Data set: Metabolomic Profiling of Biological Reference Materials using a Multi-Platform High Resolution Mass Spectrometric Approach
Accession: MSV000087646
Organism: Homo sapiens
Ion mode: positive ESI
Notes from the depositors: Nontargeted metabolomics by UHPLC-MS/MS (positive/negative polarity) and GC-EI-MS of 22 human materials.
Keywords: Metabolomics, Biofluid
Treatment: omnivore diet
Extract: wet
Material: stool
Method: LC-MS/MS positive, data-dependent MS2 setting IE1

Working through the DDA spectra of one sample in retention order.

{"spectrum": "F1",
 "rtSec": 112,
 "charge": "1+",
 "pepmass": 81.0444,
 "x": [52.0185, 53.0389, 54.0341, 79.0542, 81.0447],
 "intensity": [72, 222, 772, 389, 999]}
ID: Ion C4H5N2+, likely [M+H]+ of C4H4N2; structure open.
Fragment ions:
- 81.0447 = C4H5N2+ (precursor)
- 54.0341 = C3H4N+
- 52.0185 = C3H2N+
Chance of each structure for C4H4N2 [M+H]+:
- Pyridazine, c1ccnnc1, p=0.14
- Pyrimidine, c1cncnc1, p=0.09
- Pyrazine, c1cnccn1, p=0.07
- none of these, p=0.70

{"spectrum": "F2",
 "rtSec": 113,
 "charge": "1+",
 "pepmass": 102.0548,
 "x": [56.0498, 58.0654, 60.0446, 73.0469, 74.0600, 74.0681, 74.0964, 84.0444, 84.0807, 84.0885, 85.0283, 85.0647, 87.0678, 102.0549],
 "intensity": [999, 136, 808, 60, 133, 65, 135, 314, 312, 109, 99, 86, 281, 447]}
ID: The ion is C4H8NO2+. Possibly formed in the source.
Fragment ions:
- 102.0549 = C4H8NO2+ (precursor)
- 85.0283 = C4H5O2+
- 84.0444 = C4H6NO+
- 74.0600 = C3H8NO+
- 60.0446 = C2H6NO+
- 58.0654 = C3H8N+
- 56.0498 = C3H6N+

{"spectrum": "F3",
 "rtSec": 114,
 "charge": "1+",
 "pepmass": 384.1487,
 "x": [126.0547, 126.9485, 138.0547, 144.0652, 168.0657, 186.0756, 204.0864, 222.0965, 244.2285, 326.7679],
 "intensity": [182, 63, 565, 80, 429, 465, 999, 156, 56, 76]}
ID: [M+H]+ of C14H25NO11: Gal.beta.1-4GlcNAc, CC(=O)NC1C(O)OC(CO)C(OC2OC(CO)C(O)C(O)C2O)C1O, or an isomer much like it.
Fragment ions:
- 222.0965 = C8H16NO6+
- 204.0864 = C8H14NO5+
- 186.0756 = C8H12NO4+
- 168.0657 = C8H10NO3+
- 144.0652 = C6H10NO3+
- 138.0547 = C7H8NO2+
- 126.0547 = C6H8NO2+
Chance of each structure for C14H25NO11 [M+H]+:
- Gal.beta.1-4GlcNAc, CC(=O)NC1C(O)OC(CO)C(OC2OC(CO)C(O)C(O)C2O)C1O, p=0.27
- Glycan Lacto-N-biose, CC(=O)NC1C(O)OC(CO)C(O)C1OC1OC(CO)C(O)C(O)C1O, p=0.14
- beta-Galp-(1->6)-GlcNAcp, CC(=O)NC1C(O)OC(COC2OC(CO)C(O)C(O)C2O)C(O)C1O, p=0.07
- beta-GalpNAc-(1->2)-Galp, CC(=O)NC1C(OC2C(O)OC(CO)C(O)C2O)OC(CO)C(O)C1O, p=0.03
- none of these, p=0.49

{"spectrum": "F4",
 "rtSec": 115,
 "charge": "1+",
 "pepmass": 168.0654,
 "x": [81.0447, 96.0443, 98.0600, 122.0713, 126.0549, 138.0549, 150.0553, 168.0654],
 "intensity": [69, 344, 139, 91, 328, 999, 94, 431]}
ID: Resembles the [M+H-2H2O]+ spectrum of N-acetylglucosamine (CC(=O)NC1C(O)OC(CO)C(O)C1O, m/z 186.0761); the precursor differs by -H2O. Ion formula C8H10NO3+. The link is tentative. Possibly an in-source product of F3.
Fragment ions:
- 168.0654 = C8H10NO3+ (precursor)
- 150.0553 = C8H8NO2+
- 138.0549 = C7H8NO2+
- 126.0549 = C6H8NO2+
- 98.0600 = C5H8NO+
- 96.0443 = C5H6NO+

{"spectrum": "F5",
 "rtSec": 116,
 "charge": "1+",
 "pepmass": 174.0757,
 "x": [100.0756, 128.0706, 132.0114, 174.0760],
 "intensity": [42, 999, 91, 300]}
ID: Ion C7H12NO4+, likely [M+H]+ of C7H11NO4; structure open. Class: Carboxylic acids and derivatives.
Fragment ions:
- 174.0760 = C7H12NO4+ (precursor)
- 128.0706 = C6H10NO2+
- 100.0756 = C5H10NO+

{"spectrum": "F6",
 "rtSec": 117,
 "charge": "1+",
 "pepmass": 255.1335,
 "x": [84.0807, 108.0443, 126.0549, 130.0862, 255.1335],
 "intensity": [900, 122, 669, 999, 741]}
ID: The ion is C12H19N2O4+. Class: Carboxylic acids and derivatives.
Fragment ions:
- 255.1335 = C12H19N2O4+ (precursor)
- 130.0862 = C6H12NO2+
- 126.0549 = C6H8NO2+
- 108.0443 = C6H6NO+
- 84.0807 = C5H10N+

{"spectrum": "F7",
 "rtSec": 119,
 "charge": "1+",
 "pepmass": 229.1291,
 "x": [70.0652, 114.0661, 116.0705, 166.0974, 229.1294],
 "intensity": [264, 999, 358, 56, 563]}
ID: Putatively N(delta)-(5-Methyl-4-oxo-2-imidazolin-2-yl)ornithine (C9H16N4O3, [M+H]+): CC1N=C(NCCCC(N)C(=O)O)NC1=O The isomer Cc1[nH]c(NCCCC(N)C(=O)O)nc1O fits about as well.
Fragment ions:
- 229.1294 = C9H17N4O3+ (precursor)
- 166.0974 = C8H12N3O+
- 116.0705 = C5H10NO2+
- 114.0661 = C4H8N3O+
- 70.0652 = C4H8N+

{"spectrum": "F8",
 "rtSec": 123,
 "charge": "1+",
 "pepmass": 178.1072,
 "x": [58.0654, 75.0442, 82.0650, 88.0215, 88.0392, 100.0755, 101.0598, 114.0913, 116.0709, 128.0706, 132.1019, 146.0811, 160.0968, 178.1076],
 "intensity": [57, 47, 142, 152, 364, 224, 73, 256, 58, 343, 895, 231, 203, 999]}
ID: Ion C7H16NO4+, likely [M+H]+ of C7H15NO4; structure open. Class: Carboxylic acids and derivatives.
Fragment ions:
- 178.1076 = C7H16NO4+ (precursor)
- 160.0968 = C7H14NO3+
- 146.0811 = C6H12NO3+
- 132.1019 = C6H14NO2+
- 128.0706 = C6H10NO2+
- 116.0709 = C5H10NO2+
- 114.0913 = C6H12NO+
- 101.0598 = C5H9O2+
- 100.0755 = C5H10NO+
- 88.0392 = C3H6NO2+
- 82.0650 = C5H8N+
- 75.0442 = C3H7O2+
- 58.0654 = C3H8N+

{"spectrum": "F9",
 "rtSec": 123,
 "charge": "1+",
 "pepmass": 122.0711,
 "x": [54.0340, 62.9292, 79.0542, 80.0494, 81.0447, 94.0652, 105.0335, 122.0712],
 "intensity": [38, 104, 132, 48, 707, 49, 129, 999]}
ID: The ion is C6H8N3+.
Fragment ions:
- 122.0712 = C6H8N3+ (precursor)
- 81.0447 = C4H5N2+
- 80.0494 = C5H6N+
- 54.0340 = C3H4N+

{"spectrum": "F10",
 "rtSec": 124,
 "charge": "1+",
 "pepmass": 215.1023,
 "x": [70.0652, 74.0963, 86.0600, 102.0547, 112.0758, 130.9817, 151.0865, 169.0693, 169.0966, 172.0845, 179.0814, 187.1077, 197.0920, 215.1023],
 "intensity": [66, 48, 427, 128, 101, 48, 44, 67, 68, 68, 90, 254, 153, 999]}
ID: The ion is C9H15N2O4+. Class: Carboxylic acids and derivatives.
Fragment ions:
- 215.1023 = C9H15N2O4+ (precursor)
- 197.0920 = C9H13N2O3+
- 187.1077 = C8H15N2O3+
- 179.0814 = C9H11N2O2+
- 169.0966 = C8H13N2O2+
- 151.0865 = C8H11N2O+
- 112.0758 = C6H10NO+
- 102.0547 = C4H8NO2+
- 86.0600 = C4H8NO+
- 74.0963 = C4H12N+
- 70.0652 = C4H8N+

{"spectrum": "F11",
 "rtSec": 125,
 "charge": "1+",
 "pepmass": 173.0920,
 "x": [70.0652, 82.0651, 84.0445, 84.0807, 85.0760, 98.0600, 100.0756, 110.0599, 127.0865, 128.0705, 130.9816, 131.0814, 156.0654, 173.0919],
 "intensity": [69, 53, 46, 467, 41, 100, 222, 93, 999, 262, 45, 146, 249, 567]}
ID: The ion is C7H13N2O3+.
Fragment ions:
- 173.0919 = C7H13N2O3+ (precursor)
- 156.0654 = C7H10NO3+
- 131.0814 = C5H11N2O2+
- 128.0705 = C6H10NO2+
- 127.0865 = C6H11N2O+
- 110.0599 = C6H8NO+
- 100.0756 = C5H10NO+
- 98.0600 = C5H8NO+
- 85.0760 = C4H9N2+
- 84.0807 = C5H10N+
- 84.0445 = C4H6NO+
- 82.0651 = C5H8N+
- 70.0652 = C4H8N+

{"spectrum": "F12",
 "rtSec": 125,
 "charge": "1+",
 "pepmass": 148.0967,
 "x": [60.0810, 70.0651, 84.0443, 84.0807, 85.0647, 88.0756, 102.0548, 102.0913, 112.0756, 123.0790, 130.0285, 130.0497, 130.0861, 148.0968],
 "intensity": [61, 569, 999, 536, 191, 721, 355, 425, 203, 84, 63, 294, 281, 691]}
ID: The ion is C6H14NO3+. Class: Carboxylic acids and derivatives.
Fragment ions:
- 148.0968 = C6H14NO3+ (precursor)
- 130.0861 = C6H12NO2+
- 112.0756 = C6H10NO+
- 102.0913 = C5H12NO+
- 102.0548 = C4H8NO2+
- 88.0756 = C4H10NO+
- 85.0647 = C5H9O+
- 84.0807 = C5H10N+
- 84.0443 = C4H6NO+
- 70.0651 = C4H8N+
- 60.0810 = C3H10N+

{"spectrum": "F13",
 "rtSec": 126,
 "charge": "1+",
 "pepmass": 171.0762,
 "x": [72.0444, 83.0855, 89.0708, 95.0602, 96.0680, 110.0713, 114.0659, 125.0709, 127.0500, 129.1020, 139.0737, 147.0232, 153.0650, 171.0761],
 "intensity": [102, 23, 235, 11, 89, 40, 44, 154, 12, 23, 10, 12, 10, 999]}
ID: Ion C7H11N2O3+, likely [M+H]+ of C7H10N2O3; structure open.
Fragment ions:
- 171.0761 = C7H11N2O3+ (precursor)
- 153.0650 = C7H9N2O2+
- 127.0500 = C5H7N2O2+
- 125.0709 = C6H9N2O+
- 95.0602 = C5H7N2+
- 89.0708 = C3H9N2O+
- 83.0855 = C6H11+
- 72.0444 = C3H6NO+
Chance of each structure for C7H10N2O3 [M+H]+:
- 1-methyl-5-imidazolelactic acid, Cn1cncc1CC(O)C(=O)O, p=0.51
- none of these, p=0.49

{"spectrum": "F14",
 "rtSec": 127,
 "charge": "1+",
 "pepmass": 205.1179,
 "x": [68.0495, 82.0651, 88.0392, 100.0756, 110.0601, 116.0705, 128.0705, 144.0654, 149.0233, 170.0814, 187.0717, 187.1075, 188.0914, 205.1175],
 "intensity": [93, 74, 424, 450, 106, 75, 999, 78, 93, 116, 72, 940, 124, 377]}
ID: The ion is C8H17N2O4+. Class: Carboxylic acids and derivatives.
Fragment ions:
- 205.1175 = C8H17N2O4+ (precursor)
- 188.0914 = C8H14NO4+
- 187.1075 = C8H15N2O3+
- 170.0814 = C8H12NO3+
- 144.0654 = C6H10NO3+
- 128.0705 = C6H10NO2+
- 116.0705 = C5H10NO2+
- 110.0601 = C6H8NO+
- 100.0756 = C5H10NO+
- 88.0392 = C3H6NO2+
- 82.0651 = C5H8N+
- 68.0495 = C4H6N+
Chance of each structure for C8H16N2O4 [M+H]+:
- CC(CC(N)=O)NC(C(=O)O)C(C)O, p=0.10
- none of these, p=0.90

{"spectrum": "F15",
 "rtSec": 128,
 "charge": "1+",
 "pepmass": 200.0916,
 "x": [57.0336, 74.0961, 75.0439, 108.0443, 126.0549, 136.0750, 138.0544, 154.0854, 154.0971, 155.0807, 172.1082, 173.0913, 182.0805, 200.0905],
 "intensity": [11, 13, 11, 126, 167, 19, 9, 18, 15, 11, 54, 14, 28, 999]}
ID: The ion is C9H14NO4+.
Fragment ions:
- 200.0905 = C9H14NO4+ (precursor)
- 182.0805 = C9H12NO3+
- 154.0854 = C8H12NO2+
- 138.0544 = C7H8NO2+
- 136.0750 = C8H10NO+
- 126.0549 = C6H8NO2+
- 108.0443 = C6H6NO+
- 75.0439 = C3H7O2+
- 57.0336 = C3H5O+

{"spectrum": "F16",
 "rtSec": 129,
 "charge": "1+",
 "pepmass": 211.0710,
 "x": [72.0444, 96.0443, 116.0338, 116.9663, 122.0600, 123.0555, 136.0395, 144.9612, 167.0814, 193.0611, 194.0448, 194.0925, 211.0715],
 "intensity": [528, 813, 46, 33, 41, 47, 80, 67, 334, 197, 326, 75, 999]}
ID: The ion is C9H11N2O4+.
Fragment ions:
- 211.0715 = C9H11N2O4+ (precursor)
- 194.0448 = C9H8NO4+
- 193.0611 = C9H9N2O3+
- 167.0814 = C8H11N2O2+
- 136.0395 = C7H6NO2+
- 123.0555 = C6H7N2O+
- 122.0600 = C7H8NO+
- 116.0338 = C4H6NO3+
- 96.0443 = C5H6NO+
- 72.0444 = C3H6NO+

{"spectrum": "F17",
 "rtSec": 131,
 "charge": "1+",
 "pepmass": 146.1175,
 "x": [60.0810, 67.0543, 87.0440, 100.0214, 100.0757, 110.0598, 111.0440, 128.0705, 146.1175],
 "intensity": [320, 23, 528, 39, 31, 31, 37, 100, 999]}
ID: The ion is C7H16NO2+.
Fragment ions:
- 146.1175 = C7H16NO2+ (precursor)
- 100.0757 = C5H10NO+
- 87.0440 = C4H7O2+
- 67.0543 = C5H7+
- 60.0810 = C3H10N+
Chance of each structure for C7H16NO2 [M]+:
- Acetylcholine, CC(=O)OCC[N+](C)(C)C, p=0.40
- Deoxycarnitine, C[N+](C)(C)CCCC(=O)O, p=0.13
- none of these, p=0.47

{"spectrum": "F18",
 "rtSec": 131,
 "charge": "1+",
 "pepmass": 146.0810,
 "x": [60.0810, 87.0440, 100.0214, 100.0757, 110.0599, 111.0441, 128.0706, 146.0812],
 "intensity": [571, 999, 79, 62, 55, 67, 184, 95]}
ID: Ion C6H12NO3+, likely [M+H]+ of C6H11NO3; structure open.
Fragment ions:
- 146.0812 = C6H12NO3+ (precursor)
- 128.0706 = C6H10NO2+
- 111.0441 = C6H7O2+
- 110.0599 = C6H8NO+
- 100.0757 = C5H10NO+
- 87.0440 = C4H7O2+
- 60.0810 = C3H10N+

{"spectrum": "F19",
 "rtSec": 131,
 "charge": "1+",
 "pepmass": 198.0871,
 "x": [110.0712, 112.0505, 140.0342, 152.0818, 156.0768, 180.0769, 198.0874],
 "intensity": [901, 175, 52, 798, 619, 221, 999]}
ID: [M+H]+ of N-Acetylhistidine (C8H11N3O3); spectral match. CC(=O)NC(Cc1cnc[nH]1)C(=O)O Regioisomers cannot be ruled out by MS2.
Fragment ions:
- 198.0874 = C8H12N3O3+ (precursor)
- 180.0769 = C8H10N3O2+
- 156.0768 = C6H10N3O2+
- 152.0818 = C7H10N3O+
- 110.0712 = C5H8N3+ histidine immonium

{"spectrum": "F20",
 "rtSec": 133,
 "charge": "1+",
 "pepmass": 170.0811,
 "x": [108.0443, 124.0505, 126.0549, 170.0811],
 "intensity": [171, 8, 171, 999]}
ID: The ion is C8H12NO3+.
Fragment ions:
- 170.0811 = C8H12NO3+ (precursor)
- 126.0549 = C6H8NO2+
- 108.0443 = C6H6NO+

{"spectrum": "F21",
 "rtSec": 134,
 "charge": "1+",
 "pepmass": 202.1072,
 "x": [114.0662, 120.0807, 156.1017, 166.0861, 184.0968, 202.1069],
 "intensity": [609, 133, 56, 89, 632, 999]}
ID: Ion C9H16NO4+, likely [M+H]+ of C9H15NO4; structure open.
Fragment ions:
- 202.1069 = C9H16NO4+ (precursor)
- 184.0968 = C9H14NO3+
- 166.0861 = C9H12NO2+
- 156.1017 = C8H14NO2+
- 120.0807 = C8H10N+

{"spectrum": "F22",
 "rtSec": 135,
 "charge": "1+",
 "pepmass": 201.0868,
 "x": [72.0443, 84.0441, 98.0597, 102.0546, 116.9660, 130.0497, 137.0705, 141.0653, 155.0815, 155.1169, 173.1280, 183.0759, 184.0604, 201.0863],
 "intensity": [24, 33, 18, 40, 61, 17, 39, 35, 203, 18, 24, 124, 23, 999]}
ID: The ion is C8H13N2O4+. Class: Carboxylic acids and derivatives.
Fragment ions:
- 201.0863 = C8H13N2O4+ (precursor)
- 184.0604 = C8H10NO4+
- 183.0759 = C8H11N2O3+
- 155.0815 = C7H11N2O2+
- 141.0653 = C6H9N2O2+
- 137.0705 = C7H9N2O+
- 130.0497 = C5H8NO3+
- 102.0546 = C4H8NO2+
- 98.0597 = C5H8NO+
- 84.0441 = C4H6NO+
- 72.0443 = C3H6NO+

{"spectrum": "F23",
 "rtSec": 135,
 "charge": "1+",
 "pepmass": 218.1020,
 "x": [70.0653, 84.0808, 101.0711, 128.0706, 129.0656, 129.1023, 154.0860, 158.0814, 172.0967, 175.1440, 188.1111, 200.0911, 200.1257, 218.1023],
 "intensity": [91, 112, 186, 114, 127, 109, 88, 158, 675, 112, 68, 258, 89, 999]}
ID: The ion is C9H16NO5+.
Fragment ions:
- 218.1023 = C9H16NO5+ (precursor)
- 200.0911 = C9H14NO4+
- 172.0967 = C8H14NO3+
- 158.0814 = C7H12NO3+
- 154.0860 = C8H12NO2+
- 128.0706 = C6H10NO2+
- 84.0808 = C5H10N+
- 70.0653 = C4H8N+
Chance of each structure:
- CC(C(=O)O)N1CC(O)C(O)C(O)C1CO as [M+H-H2O]+, p=0.07
- O=C(O)C1CCC(O)C2C(O)C(O)CN12 as [M+H]+, p=0.06
- none of these, p=0.87

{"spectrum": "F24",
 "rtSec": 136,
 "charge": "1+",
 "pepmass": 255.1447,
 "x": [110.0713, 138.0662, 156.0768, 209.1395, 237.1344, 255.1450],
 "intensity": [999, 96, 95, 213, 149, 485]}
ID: Tentative: histidyl-dl-valine (C11H18N4O3, [M+H]+), CC(C)C(NC(=O)C(N)Cc1c[nH]cn1)C(=O)O, or a close isomer.
Fragment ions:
- 255.1450 = C11H19N4O3+ (precursor)
- 237.1344 = C11H17N4O2+
- 209.1395 = C10H17N4O+
- 156.0768 = C6H10N3O2+
- 138.0662 = C6H8N3O+
- 110.0713 = C5H8N3+

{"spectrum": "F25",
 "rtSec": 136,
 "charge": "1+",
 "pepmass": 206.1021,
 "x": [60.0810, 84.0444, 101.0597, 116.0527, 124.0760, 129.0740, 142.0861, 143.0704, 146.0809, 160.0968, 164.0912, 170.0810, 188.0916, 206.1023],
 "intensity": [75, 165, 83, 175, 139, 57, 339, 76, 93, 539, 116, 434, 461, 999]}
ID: Ion C8H16NO5+, likely [M+H]+ of C8H15NO5; structure open. Class: Carboxylic acids and derivatives.
Fragment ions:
- 206.1023 = C8H16NO5+ (precursor)
- 188.0916 = C8H14NO4+
- 170.0810 = C8H12NO3+
- 164.0912 = C6H14NO4+
- 160.0968 = C7H14NO3+
- 146.0809 = C6H12NO3+
- 143.0704 = C7H11O3+
- 142.0861 = C7H12NO2+
- 124.0760 = C7H10NO+
- 101.0597 = C5H9O2+
- 84.0444 = C4H6NO+
- 60.0810 = C3H10N+

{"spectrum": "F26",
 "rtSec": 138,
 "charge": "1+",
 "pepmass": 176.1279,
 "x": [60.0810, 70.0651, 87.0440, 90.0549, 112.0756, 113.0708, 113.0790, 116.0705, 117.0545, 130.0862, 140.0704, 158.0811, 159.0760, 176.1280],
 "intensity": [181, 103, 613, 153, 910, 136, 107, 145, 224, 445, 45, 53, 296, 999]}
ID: The ion is C8H18NO3+.
Fragment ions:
- 176.1280 = C8H18NO3+ (precursor)
- 130.0862 = C6H12NO2+
- 117.0545 = C5H9O3+
- 116.0705 = C5H10NO2+
- 112.0756 = C6H10NO+
- 90.0549 = C3H8NO2+
- 87.0440 = C4H7O2+
- 70.0651 = C4H8N+
- 60.0810 = C3H10N+

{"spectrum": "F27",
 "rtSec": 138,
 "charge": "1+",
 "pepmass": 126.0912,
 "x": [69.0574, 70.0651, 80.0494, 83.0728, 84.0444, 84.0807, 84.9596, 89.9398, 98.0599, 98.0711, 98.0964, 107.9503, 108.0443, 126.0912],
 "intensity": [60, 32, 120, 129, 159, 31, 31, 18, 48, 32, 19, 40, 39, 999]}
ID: The ion is C7H12NO+.
Fragment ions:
- 126.0912 = C7H12NO+ (precursor)
- 98.0964 = C6H12N+
- 98.0599 = C5H8NO+
- 84.0807 = C5H10N+
- 84.0444 = C4H6NO+
- 80.0494 = C5H6N+
- 70.0651 = C4H8N+

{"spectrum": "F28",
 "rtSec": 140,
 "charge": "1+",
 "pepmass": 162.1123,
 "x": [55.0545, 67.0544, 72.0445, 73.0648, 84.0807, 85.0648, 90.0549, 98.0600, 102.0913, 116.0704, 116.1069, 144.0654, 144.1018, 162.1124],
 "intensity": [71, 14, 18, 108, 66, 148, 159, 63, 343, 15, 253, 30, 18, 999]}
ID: The ion is C7H16NO3+.
Fragment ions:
- 162.1124 = C7H16NO3+ (precursor)
- 144.1018 = C7H14NO2+
- 116.1069 = C6H14NO+
- 116.0704 = C5H10NO2+
- 102.0913 = C5H12NO+
- 98.0600 = C5H8NO+
- 90.0549 = C3H8NO2+
- 85.0648 = C5H9O+
- 84.0807 = C5H10N+
- 73.0648 = C4H9O+
- 72.0445 = C3H6NO+
- 67.0544 = C5H7+
- 55.0545 = C4H7+

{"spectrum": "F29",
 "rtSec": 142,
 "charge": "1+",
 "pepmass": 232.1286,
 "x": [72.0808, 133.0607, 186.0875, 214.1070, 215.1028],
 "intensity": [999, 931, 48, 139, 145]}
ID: Ion C9H18N3O4+, likely [M+H]+ of C9H17N3O4; structure open.
Fragment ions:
- 215.1028 = C9H15N2O4+
- 186.0875 = C7H12N3O3+
- 133.0607 = C4H9N2O3+
- 72.0808 = C4H10N+
Chance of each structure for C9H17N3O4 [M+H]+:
- H-Val-Asn-OH, CC(C)C(N)C(=O)NC(CC(N)=O)C(=O)O, p=0.48
- none of these, p=0.52

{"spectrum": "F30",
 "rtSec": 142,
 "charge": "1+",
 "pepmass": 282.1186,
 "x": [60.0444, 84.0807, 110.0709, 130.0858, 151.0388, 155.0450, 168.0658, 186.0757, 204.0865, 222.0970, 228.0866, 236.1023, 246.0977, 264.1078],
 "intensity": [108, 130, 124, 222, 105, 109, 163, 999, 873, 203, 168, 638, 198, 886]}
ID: Ion C10H20NO8+, likely [M+H]+ of C10H19NO8; structure open.
Fragment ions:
- 264.1078 = C10H18NO7+
- 246.0977 = C10H16NO6+
- 228.0866 = C10H14NO5+
- 222.0970 = C8H16NO6+
- 204.0865 = C8H14NO5+
- 186.0757 = C8H12NO4+
- 168.0658 = C8H10NO3+
- 151.0388 = C8H7O3+
- 130.0858 = C6H12NO2+
- 84.0807 = C5H10N+
- 60.0444 = C2H6NO+
Chance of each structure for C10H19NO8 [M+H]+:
- 4-acetamido-3,5,6,7,8-pentahydroxyoctanoic acid, CC(=O)NC(C(O)CC(=O)O)C(O)C(O)C(O)CO, p=0.18
- none of these, p=0.82

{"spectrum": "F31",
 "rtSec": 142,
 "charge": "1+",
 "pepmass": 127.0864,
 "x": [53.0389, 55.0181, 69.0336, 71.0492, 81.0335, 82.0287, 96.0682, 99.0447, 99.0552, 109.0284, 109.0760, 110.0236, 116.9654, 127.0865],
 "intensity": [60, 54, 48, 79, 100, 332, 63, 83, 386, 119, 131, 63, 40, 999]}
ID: The ion is C6H11N2O+.
Fragment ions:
- 127.0865 = C6H11N2O+ (precursor)
- 109.0760 = C6H9N2+
- 99.0552 = C4H7N2O+
- 82.0287 = C4H4NO+
- 81.0335 = C5H5O+
- 71.0492 = C4H7O+
- 69.0336 = C4H5O+
- 55.0181 = C3H3O+
- 53.0389 = C4H5+

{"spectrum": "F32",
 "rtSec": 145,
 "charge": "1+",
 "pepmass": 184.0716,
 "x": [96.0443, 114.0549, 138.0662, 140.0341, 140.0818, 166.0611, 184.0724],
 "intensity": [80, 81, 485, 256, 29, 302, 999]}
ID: Ion C7H10N3O3+, likely [M+H]+ of C7H9N3O3; structure open.
Fragment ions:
- 184.0724 = C7H10N3O3+ (precursor)
- 166.0611 = C7H8N3O2+
- 140.0818 = C6H10N3O+
- 140.0341 = C6H6NO3+
- 138.0662 = C6H8N3O+
- 114.0549 = C5H8NO2+
- 96.0443 = C5H6NO+

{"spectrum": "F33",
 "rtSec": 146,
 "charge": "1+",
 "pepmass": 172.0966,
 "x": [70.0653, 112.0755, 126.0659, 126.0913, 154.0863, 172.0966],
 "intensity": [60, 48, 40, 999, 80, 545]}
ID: The ion is C8H14NO3+.
Fragment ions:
- 172.0966 = C8H14NO3+ (precursor)
- 154.0863 = C8H12NO2+
- 126.0913 = C7H12NO+
- 112.0755 = C6H10NO+
- 70.0653 = C4H8N+
